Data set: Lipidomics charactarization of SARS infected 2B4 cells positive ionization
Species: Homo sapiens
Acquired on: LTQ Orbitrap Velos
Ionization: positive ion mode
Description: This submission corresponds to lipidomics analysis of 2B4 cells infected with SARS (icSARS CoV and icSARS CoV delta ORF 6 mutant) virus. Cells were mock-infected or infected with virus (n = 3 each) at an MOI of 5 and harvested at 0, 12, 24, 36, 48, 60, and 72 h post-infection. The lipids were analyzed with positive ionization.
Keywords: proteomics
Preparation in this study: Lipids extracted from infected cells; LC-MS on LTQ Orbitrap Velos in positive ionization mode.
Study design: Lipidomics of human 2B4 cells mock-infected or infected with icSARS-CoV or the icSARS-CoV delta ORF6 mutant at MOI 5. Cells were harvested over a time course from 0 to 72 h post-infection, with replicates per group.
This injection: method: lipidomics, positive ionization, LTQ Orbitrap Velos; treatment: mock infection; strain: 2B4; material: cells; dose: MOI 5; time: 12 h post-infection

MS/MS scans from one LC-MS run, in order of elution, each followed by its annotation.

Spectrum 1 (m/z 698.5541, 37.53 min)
264.227 / 65
272.233 / 16
506.506 / 58
518.494 / 999 "C34H64NO2+"
519.212 / 35
520.522 / 136
536.518 / 340 "C38H66N+"
680.546 / 16
Annotation?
Ion C40H76NO8+, likely [M+H]+ of C40H75NO8; structure open. Likely class: Sphingolipids.

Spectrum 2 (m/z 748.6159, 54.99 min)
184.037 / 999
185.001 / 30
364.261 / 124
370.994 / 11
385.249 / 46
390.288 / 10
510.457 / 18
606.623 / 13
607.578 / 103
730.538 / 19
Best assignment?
[M+H]+ of PC O-34:0, C42H86NO7P.

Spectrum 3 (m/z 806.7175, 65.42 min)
183.996 / 132
507.433 / 365
509.435 / 76
521.449 / 570 "C33H61O4+"
533.443 / 194
535.452 / 999
547.446 / 194
549.474 / 499
561.482 / 507 "C36H65O4+"
563.498 / 183 "C36H67O4+"
575.493 / 57
589.528 / 105
747.466 / 51
789.690 / 267 "C50H93O6+ loss of NH3"
Annotation?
Composition C50H96NO6+; not identified further. Likely class: Glycerolipids.

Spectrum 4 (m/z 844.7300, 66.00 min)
184.024 / 20
269.201 / 39
287.183 / 86 "C15H27O5+"
313.255 / 21
523.475 / 999 "C33H63O4+"
524.087 / 50
545.470 / 24
549.460 / 25
571.505 / 190 "C38H67O3+"
575.513 / 44
577.530 / 313
599.501 / 157 "C39H67O4+"
809.718 / 35
827.731 / 455
What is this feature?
Composition C53H98NO6+; not identified further. Likely class: Glycerolipids.

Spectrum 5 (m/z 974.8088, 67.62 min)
293.248 / 30
311.217 / 43 "C18H31O4+"
341.351 / 84
599.614 / 26
627.563 / 139 "C42H75O3+"
629.558 / 999 "C45H73O+"
631.597 / 96 "C42H79O3+"
651.548 / 138 "C40H75O6+"
653.570 / 286
655.537 / 42 "C46H71O2+"
673.540 / 238 "C42H73O6+"
701.621 / 28
939.840 / 75
957.807 / 762
What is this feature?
Composition C63H108NO6+; not identified further. Likely class: Glycerolipids.

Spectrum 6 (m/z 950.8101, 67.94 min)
313.228 / 50
339.238 / 43
577.547 / 169 "C38H73O3+"
603.559 / 872 "C36H75O6+"
605.582 / 84 "C40H77O3+"
627.540 / 34
629.599 / 178
631.598 / 63 "C42H79O3+"
649.563 / 151
651.535 / 314 "C43H71O4+"
653.587 / 73 "C44H77O3+"
677.566 / 80 "C42H77O6+"
915.900 / 56
933.837 / 999
What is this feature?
triacylglycerol; TG 58:7; C61H104O6; [M+NH4]+.

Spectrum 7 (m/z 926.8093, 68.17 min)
549.590 / 22
575.495 / 19
577.515 / 160 "C37H69O4+"
578.582 / 21
579.553 / 24
601.549 / 31
603.550 / 255 "C36H75O6+"
627.523 / 500
629.564 / 43 "C38H77O6+"
653.571 / 120 "C40H77O6+"
655.586 / 26
891.808 / 97
909.803 / 999
910.922 / 22
Identity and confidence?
Composition C59H108NO6+; not identified further. Likely class: Glycerolipids.

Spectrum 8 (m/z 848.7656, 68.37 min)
313.223 / 20
523.472 / 20
547.509 / 120 "C36H67O3+"
549.479 / 519
550.086 / 27
551.510 / 703
575.529 / 999
577.495 / 561
578.202 / 23
579.541 / 83
603.542 / 133
605.560 / 27
813.730 / 18
831.732 / 130 "C53H99O6+ loss of NH3"
Identity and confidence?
Composition C53H102NO6+; not identified further. Likely class: Glycerolipids.

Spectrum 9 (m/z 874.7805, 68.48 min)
289.197 / 45 "C15H29O5+"
313.240 / 30
549.531 / 19
551.522 / 544
573.507 / 258 "C34H69O6+"
575.506 / 428 "C37H67O4+"
577.537 / 412
579.554 / 119
601.548 / 999 "C40H73O3+"
603.524 / 205
605.573 / 148
629.552 / 86 "C41H73O4+"
839.768 / 212
857.771 / 776
What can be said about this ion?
Composition C55H104NO6+; not identified further.

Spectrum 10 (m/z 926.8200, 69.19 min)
287.171 / 31
295.179 / 23
313.193 / 68 "C24H25+"
341.249 / 24
369.242 / 18
579.538 / 478 "C37H71O4+"
605.546 / 350 "C39H73O4+"
625.515 / 406 "C41H69O4+"
626.156 / 13
627.541 / 85
653.553 / 317 "C43H73O4+"
891.795 / 48
909.779 / 999 "C59H105O6+ loss of NH3"
910.563 / 31
Identity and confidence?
Ion C59H108NO6+, likely [M+NH4]+ of C59H104O6; structure open. Likely class: Glycerolipids.

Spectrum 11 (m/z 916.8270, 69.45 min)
575.614 / 16
586.575 / 13
589.537 / 122 "C35H73O6+"
603.520 / 528
604.133 / 20
617.558 / 999
618.453 / 18
619.563 / 15
629.552 / 14
631.565 / 107 "C41H75O4+"
634.538 / 26
645.620 / 22
881.791 / 15
899.814 / 329
What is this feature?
Composition C58H110NO6+; not identified further.

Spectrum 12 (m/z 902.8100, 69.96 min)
271.209 / 32
289.194 / 51 "C22H25+"
551.511 / 65
575.519 / 32
577.527 / 50
579.551 / 702
601.519 / 730 "C39H69O4+"
603.533 / 999 "C39H71O4+"
605.560 / 176
607.574 / 49
629.541 / 532 "C41H73O4+"
631.636 / 30
867.793 / 262
885.783 / 931 "C57H105O6+ loss of NH3"
Identity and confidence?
Composition C57H108NO6+; not identified further. Likely class: Glycerolipids.

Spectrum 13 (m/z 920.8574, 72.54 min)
563.592 / 113
577.606 / 147
579.532 / 113 "C37H71O4+"
591.501 / 400
593.601 / 100
605.564 / 418
607.555 / 263
619.551 / 999
621.554 / 569
633.573 / 364 "C41H77O4+"
635.588 / 139 "C41H79O4+"
647.594 / 431 "C42H79O4+"
903.888 / 185
920.845 / 207
Identity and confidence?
Composition C58H114NO6+; not identified further. Likely class: Glycerolipids.
